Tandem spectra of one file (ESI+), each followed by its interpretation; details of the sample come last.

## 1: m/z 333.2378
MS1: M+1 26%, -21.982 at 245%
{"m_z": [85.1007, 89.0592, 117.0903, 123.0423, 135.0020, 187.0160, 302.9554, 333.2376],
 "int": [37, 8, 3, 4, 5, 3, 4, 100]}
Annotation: Ion formula C19H34NaO3+; adduct and structure open. Another ion of the same compound would help confirm this. (p = 0.97). Elutes at 4.6 min. CE 27.
Annotated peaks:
  333.2376 = C19H34NaO3+ precursor
  117.0903 = C6H13O2+
  85.1007 = C6H13+

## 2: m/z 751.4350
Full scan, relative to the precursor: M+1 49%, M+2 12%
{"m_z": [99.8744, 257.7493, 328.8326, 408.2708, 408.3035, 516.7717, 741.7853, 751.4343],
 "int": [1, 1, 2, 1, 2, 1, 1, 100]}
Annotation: No annotation. Elutes at 4.6 min. CE 27.

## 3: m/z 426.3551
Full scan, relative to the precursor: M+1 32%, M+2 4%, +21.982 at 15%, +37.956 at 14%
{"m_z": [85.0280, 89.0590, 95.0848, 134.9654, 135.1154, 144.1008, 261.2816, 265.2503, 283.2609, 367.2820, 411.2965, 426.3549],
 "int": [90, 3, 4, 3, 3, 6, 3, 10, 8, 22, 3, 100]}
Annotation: Ion formula C25H48NO4+; adduct and structure open. Class: Fatty Acyls. (p = 1.00). Elutes at 4.6 min. CE 27.
Annotated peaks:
  426.3549 = C25H48NO4+ precursor
  367.2820 = C22H39O4+
  283.2609 = C18H35O2+
  265.2503 = C18H33O+
  144.1008 = C7H14NO2+
  85.0280 = C4H5O2+

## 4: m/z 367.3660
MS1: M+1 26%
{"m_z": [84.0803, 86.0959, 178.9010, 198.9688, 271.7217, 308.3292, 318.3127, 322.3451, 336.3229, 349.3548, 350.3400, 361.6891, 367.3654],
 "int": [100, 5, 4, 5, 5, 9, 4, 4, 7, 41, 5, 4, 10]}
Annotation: Ion formula C23H47N2O+; adduct and structure open. (p = 0.99). Elutes at 4.6 min. CE 27.
Annotated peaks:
  367.3654 = C23H47N2O+ precursor
  350.3400 = C23H44NO+
  349.3548 = C23H45N2+
  336.3229 = C22H42NO+
  322.3451 = C22H44N+
  318.3127 = C22H40N+
  308.3292 = C21H42N+
  86.0959 = C5H12N+
  84.0803 = C5H10N+

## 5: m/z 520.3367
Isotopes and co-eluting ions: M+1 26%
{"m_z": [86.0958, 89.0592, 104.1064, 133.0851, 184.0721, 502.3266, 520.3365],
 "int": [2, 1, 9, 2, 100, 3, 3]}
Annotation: Level 3: LPC 18:2 | C26H50NO7P | [M+H]+. Elutes at 4.6 min. CE 27.
Annotated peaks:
  520.3365 = C26H51NO7P+ precursor
  184.0721 = C5H15NO4P+
  104.1064 = C5H14NO+

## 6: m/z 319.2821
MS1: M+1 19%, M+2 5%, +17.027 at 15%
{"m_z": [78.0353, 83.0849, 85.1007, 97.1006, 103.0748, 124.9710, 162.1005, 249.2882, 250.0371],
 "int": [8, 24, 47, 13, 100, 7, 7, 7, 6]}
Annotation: Ion C18H39O4+, likely [M+H]+ of C18H38O4; structure open. Class: Organooxygen compounds. (p = 0.94). Elutes at 4.6 min. CE 27.
Annotated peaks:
  103.0748 = C5H11O2+
  97.1006 = C7H13+
  85.1007 = C6H13+
  83.0849 = C6H11+
Possible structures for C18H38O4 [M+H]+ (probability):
  1-[2-[2-(2-methoxyethoxy)ethoxy]ethoxy]undecane, CCCCCCCCCCCOCCOCCOCCOC 0.11
  not listed 0.89

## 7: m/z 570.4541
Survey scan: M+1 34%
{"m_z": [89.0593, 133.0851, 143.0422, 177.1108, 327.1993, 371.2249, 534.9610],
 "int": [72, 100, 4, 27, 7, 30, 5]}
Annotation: Ion C29H64NO9+, likely [M+NH4]+ of C29H60O9; structure open. Class: Organooxygen compounds. (p = 0.95). Elutes at 4.6 min. CE 27.
Annotated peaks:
  371.2249 = C16H35O9+
  327.1993 = C14H31O8+
  177.1108 = C8H17O4+
  133.0851 = C6H13O3+
  89.0593 = C4H9O2+
Possible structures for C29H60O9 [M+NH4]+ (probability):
  CCCCCCCCCCCC(C)OCCOCCOCCOCCOCCOCCOCCOCCO 0.26
  CCCCCCCCCCCCCOCCOCCOCCOCCOCCOCCOCCOCCO 0.14
  CCCCCCCCCCC(CC)OCCOCCOCCOCCOCCOCCOCCOCCO (in silico) 0.04
  CCCCCCC(CCCCCC)OCCOCCOCCOCCOCCOCCOCCOCCO (in silico) 0.03
  not listed 0.53

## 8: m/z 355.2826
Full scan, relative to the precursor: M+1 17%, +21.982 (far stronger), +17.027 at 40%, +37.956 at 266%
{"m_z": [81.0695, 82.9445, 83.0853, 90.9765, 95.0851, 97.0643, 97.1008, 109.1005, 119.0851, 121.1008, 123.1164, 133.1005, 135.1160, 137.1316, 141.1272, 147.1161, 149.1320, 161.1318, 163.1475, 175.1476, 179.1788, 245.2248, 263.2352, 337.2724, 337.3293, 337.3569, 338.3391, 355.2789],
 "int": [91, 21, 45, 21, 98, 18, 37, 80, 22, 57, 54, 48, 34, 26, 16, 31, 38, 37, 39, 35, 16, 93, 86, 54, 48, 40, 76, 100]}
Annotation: Tentative: MG 18:2 (C21H38O4, [M+H]+). (monoacylglycerol). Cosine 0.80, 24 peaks. Elutes at 4.6 min. CE 27.
Annotated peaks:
  355.2789 = C21H39O4+ precursor
  337.2724 = C21H37O3+
  263.2352 = C18H31O+
  245.2248 = C18H29+
  179.1788 = C13H23+
  175.1476 = C13H19+
  163.1475 = C12H19+
  161.1318 = C12H17+
  149.1320 = C11H17+
  147.1161 = C11H15+
  141.1272 = C9H17O+
  137.1316 = C10H17+
  135.1160 = C10H15+
  133.1005 = C10H13+
  123.1164 = C9H15+
  121.1008 = C9H13+
  119.0851 = C9H11+
  109.1005 = C8H13+
  97.1008 = C7H13+
  97.0643 = C6H9O+
  95.0851 = C7H11+
  83.0853 = C6H11+
  81.0695 = C6H9+

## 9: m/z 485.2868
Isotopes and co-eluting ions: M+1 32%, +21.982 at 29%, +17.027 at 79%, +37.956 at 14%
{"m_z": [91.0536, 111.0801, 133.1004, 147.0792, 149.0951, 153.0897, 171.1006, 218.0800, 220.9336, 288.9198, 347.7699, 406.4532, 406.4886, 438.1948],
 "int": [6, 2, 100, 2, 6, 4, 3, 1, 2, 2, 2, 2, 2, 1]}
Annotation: [M+H]+ of C29H40O6; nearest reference CCCc1ccc(C2OC(C(O)CO)C3OC(c4ccc(CCC)cc4)OC(CCC)C3O2)cc1, or a close isomer. Compound class: Benzenoids / Benzene and substituted derivatives. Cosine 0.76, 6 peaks. Elutes at 4.6 min. CE 27.
Annotated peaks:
  153.0897 = C9H13O2+
  149.0951 = C10H13O+
  147.0792 = C10H11O+
  133.1004 = C10H13+
  111.0801 = C7H11O+
  91.0536 = C7H7+

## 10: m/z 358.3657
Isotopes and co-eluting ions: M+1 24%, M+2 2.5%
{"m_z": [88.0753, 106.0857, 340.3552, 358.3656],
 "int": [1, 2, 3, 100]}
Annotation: Ion formula C22H48NO2+; adduct and structure open. (p = 1.00). Elutes at 4.7 min. CE 27.
Annotated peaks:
  358.3656 = C22H48NO2+ precursor
  340.3552 = C22H46NO+

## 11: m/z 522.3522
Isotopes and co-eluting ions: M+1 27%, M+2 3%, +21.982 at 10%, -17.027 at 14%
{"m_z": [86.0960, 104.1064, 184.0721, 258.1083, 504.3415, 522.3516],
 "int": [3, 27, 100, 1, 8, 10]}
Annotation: Level 3: LPC 18:1 | C26H52NO7P | [M+H]+. Elutes at 4.7 min. CE 27.
Annotated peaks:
  522.3516 = C26H53NO7P+ precursor
  504.3415 = C26H51NO6P+
  184.0721 = C5H15NO4P+
  104.1064 = C5H14NO+

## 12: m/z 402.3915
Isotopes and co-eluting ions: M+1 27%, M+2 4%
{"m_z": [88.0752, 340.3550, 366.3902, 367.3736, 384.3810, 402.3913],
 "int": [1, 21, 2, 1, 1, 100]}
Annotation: Ion C24H52NO3+, likely [M+H]+ of C24H51NO3; structure open. Class: Organonitrogen compounds. (p = 0.95). Elutes at 4.7 min. CE 27.
Annotated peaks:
  402.3913 = C24H52NO3+ precursor
  384.3810 = C24H50NO2+
  340.3550 = C22H46NO+
  88.0752 = C4H10NO+
Possible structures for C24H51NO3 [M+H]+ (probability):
  2-[2-(2-hydroxyethoxy)ethyl-octadecylamino]ethanol, CCCCCCCCCCCCCCCCCCN(CCO)CCOCCO 0.49
  not listed 0.51

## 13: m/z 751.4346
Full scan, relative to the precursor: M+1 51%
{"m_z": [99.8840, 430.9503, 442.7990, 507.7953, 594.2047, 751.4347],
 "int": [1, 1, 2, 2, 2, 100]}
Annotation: Unassigned. Elutes at 4.7 min. CE 27.

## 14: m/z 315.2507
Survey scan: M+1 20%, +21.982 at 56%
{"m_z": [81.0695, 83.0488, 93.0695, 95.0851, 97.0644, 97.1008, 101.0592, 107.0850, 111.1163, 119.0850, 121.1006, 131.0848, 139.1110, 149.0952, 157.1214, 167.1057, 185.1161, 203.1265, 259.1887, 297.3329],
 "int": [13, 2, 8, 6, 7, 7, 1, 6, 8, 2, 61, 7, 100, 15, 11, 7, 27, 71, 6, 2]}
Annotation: Neutral formula C18H34O4 ([M+H]+); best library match Dibutyl sebacate, SMILES CCCCOC(=O)CCCCCCCCC(=O)OCCCC. Compound class: Fatty Acyls. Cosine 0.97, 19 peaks. Elutes at 4.7 min. CE 27.
Annotated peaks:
  259.1887 = C14H27O4+ (*OC(=O)CCCCCCCCC(=O)OCCCC)
  203.1265 = C10H19O4+
  185.1161 = C10H17O3+
  167.1057 = C10H15O2+
  157.1214 = C9H17O2+ (*CCCCC(=O)OCCCC)
  149.0952 = C10H13O+
  139.1110 = C9H15O+
  131.0848 = C10H11+
  121.1006 = C9H13+
  119.0850 = C9H11+
  111.1163 = C8H15+
  107.0850 = C8H11+
  101.0592 = C5H9O2+ (*C(=O)OCCCC)
  97.1008 = C7H13+
  97.0644 = C6H9O+
  95.0851 = C7H11+
  93.0695 = C7H9+
  83.0488 = C5H7O+
  81.0695 = C6H9+

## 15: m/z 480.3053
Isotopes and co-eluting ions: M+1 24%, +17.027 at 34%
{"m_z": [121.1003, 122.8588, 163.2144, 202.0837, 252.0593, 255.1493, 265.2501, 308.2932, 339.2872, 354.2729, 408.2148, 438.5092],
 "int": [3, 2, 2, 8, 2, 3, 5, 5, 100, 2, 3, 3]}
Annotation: Fragments are those of a lysophosphatidylethanolamine. Mass fits LPE 18:1, C23H46NO7P, as [M+H]+. Elutes at 4.7 min. CE 27.
Annotated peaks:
  339.2872 = C21H39O3+
  308.2932 = C20H38NO+
  265.2501 = C18H33O+

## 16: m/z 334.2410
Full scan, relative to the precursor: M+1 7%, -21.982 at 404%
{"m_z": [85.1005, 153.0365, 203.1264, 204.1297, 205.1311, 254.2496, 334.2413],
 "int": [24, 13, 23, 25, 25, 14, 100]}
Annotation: Not annotated. Elutes at 4.7 min. CE 27.

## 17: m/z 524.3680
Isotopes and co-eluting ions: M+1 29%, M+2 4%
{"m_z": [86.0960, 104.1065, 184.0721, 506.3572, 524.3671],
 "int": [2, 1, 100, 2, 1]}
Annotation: Ion formula C26H55NO7P+; adduct and structure open. Class: Glycerophospholipids. (p = 1.00). Elutes at 4.7 min. CE 27.
Annotated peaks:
  524.3671 = C26H55NO7P+ precursor
  184.0721 = C5H15NO4P+

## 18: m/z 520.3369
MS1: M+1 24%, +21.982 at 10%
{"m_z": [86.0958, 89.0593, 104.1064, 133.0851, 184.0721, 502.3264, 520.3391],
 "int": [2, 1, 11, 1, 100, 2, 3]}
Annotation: lysophosphatidylcholine; LPC 18:2; C26H50NO7P; [M+H]+. Elutes at 4.7 min. CE 27.
Annotated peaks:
  520.3391 = C26H51NO7P+ precursor
  184.0721 = C5H15NO4P+
  104.1064 = C5H14NO+

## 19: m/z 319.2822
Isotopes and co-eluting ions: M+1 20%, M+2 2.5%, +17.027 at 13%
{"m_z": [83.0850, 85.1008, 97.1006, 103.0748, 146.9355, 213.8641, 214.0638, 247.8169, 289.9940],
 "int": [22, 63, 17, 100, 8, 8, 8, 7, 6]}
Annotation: Ion C18H39O4+, likely [M+H]+ of C18H38O4; structure open. Class: Organooxygen compounds. (p = 0.94). Elutes at 4.7 min. CE 27.
Annotated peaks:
  103.0748 = C5H11O2+
  97.1006 = C7H13+
  85.1008 = C6H13+
  83.0850 = C6H11+
Possible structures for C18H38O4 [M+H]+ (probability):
  1-[2-[2-(2-methoxyethoxy)ethoxy]ethoxy]undecane, CCCCCCCCCCCOCCOCCOCCOC 0.11
  not listed 0.89

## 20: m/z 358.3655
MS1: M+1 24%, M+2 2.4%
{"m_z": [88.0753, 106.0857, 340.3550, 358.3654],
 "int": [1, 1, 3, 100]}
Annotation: Ion formula C22H48NO2+; adduct and structure open. (p = 1.00). Elutes at 4.8 min. CE 27.
Annotated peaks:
  358.3654 = C22H48NO2+ precursor
  340.3550 = C22H46NO+

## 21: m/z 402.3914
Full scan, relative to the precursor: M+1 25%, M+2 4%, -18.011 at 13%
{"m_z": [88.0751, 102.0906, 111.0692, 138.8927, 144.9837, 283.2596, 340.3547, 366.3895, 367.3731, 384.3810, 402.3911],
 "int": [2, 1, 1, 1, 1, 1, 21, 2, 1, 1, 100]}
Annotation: Ion C24H52NO3+, likely [M+H]+ of C24H51NO3; structure open. (p = 0.93). Elutes at 4.8 min. CE 27.
Annotated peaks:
  402.3911 = C24H52NO3+ precursor
  384.3810 = C24H50NO2+
  340.3547 = C22H46NO+
  88.0751 = C4H10NO+
Possible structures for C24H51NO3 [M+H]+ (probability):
  2-[2-(2-hydroxyethoxy)ethyl-octadecylamino]ethanol, CCCCCCCCCCCCCCCCCCN(CCO)CCOCCO 0.49
  not listed 0.51

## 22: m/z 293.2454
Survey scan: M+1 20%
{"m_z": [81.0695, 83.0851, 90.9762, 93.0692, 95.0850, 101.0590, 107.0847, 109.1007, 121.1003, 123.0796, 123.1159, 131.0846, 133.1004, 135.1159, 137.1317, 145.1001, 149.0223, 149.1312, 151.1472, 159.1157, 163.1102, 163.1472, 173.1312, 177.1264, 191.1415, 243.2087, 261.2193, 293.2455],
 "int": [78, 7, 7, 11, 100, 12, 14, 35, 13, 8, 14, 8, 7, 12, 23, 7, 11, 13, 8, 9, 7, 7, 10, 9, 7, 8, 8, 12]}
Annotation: Ion C19H33O2+, likely [M+H]+ of C19H32O2; structure open. Class: Fatty Acyls. (p = 0.92). Elutes at 4.8 min. CE 27.
Annotated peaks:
  293.2455 = C19H33O2+ precursor
  261.2193 = C18H29O+
  243.2087 = C18H27+
  191.1415 = C13H19O+
  177.1264 = C12H17O+
  163.1472 = C12H19+
  163.1102 = C11H15O+
  159.1157 = C12H15+
  151.1472 = C11H19+
  149.1312 = C11H17+
  145.1001 = C11H13+
  137.1317 = C10H17+
  135.1159 = C10H15+
  133.1004 = C10H13+
  131.0846 = C10H11+
  123.1159 = C9H15+
  123.0796 = C8H11O+
  121.1003 = C9H13+
  109.1007 = C8H13+
  107.0847 = C8H11+
  101.0590 = C5H9O2+
  95.0850 = C7H11+
  93.0692 = C7H9+
  83.0851 = C6H11+
  81.0695 = C6H9+

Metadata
Species: Helicoverpa armigera
MS platform: Thermo Fusion Tribrid Orbitrap
Sample metadata: time: mid response (12-24 h); material: whole larvae; method: positive mode; treatment: artificial diet (control); medium: artificial diet; chromatography: Reversed phase; ACQUITY UPLC HSS T3 (100 x 2.1mm,1.8um)
Study: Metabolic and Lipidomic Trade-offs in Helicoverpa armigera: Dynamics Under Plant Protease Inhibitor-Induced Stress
